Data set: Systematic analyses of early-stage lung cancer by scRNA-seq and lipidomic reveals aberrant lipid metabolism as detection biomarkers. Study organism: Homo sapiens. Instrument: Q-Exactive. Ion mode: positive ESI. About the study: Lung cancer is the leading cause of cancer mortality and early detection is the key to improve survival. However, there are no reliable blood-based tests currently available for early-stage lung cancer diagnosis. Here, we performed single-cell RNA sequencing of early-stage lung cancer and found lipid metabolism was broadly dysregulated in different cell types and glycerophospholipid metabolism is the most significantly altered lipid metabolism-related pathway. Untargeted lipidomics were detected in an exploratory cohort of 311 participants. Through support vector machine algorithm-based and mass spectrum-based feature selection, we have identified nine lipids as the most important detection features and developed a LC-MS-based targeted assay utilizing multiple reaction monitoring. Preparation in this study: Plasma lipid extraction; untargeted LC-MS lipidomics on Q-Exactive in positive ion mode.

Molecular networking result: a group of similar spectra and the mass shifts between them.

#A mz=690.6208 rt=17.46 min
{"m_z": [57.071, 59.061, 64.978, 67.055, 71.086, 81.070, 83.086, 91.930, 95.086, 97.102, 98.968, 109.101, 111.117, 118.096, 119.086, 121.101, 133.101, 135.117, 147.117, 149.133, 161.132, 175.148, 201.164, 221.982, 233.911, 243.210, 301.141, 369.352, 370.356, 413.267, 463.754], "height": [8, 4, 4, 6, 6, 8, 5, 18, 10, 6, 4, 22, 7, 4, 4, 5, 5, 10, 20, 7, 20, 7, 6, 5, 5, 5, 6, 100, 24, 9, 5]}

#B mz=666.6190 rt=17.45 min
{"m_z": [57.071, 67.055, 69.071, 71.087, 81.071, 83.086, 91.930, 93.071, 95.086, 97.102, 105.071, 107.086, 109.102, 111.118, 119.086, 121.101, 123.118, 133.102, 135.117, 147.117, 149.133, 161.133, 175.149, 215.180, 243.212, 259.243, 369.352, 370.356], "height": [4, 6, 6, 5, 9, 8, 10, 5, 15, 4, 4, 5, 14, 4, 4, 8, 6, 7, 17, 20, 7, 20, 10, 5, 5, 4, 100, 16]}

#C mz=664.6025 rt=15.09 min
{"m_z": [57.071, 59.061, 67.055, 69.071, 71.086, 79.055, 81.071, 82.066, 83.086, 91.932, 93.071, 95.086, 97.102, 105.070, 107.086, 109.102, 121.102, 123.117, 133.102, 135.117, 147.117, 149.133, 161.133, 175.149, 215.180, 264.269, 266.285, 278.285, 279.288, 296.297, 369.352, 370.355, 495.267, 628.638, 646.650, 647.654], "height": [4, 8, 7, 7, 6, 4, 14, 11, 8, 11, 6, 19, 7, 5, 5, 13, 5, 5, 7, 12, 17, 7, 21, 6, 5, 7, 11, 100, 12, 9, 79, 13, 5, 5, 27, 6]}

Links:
A vs B: delta m/z 24.002, +C2
B vs C: delta m/z 2.016, +H2

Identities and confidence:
B: Assigned ions: 369.352 C27H45+, 161.133 C12H17+, 147.117 C11H15+. Fragments are those of a cholesteryl ester. Mass fits CE 18:2, C45H76O2, as [M+NH4]+.
A: Assigned ions: 369.352 C27H45+, 161.132 C12H17+, 109.101 C8H13+. Lipid: CE 20:4 (C47H76O2, [M+NH4]+). Double-bond position and branching are not determined.
C: Main product ions: 369.352 C27H45+, 278.285 C19H36N+. Ion formula C45H78NO2+; adduct and structure open. Class: Steroids and steroid derivatives.
